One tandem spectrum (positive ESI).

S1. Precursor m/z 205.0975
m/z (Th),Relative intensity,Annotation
205.0966,129,C11H13N2O2+ (precursor)
188.0716,21,
187.0867,26,
186.1493,25,
174.0774,86,
173.0710,1000,C10H9N2O+ loss of CH4O
159.0920,54,C10H11N2+ loss of CH2O2
155.0600,31,
146.0599,21,
139.9821,32,
130.0499,27,
116.0529,30,
90.0549,65,C3H8NO2+ loss of C8H5N
85.0286,206,C4H5O2+ loss of C7H8N2
84.0807,56,C5H10N+ loss of C6H3NO2
60.0813,22,
Assignment: Ion C11H13N2O2+, likely [M+H]+ of C11H12N2O2; structure open. Elutes at 37 s.

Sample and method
Species: Mus musculus
MS platform: Q Exactive
Preparation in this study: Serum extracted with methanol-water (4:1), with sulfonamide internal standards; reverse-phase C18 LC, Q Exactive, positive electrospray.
Run details: strain: C57BL/6N; health: healthy; material: serum; extract: methanol-water (4:1); method: C18 reverse phase, positive mode, Q Exactive; treatment: control (no sleep deprivation)
Project: ONR Primary - plasma
Tags: sleep, GNPS, plasma, metabolomics
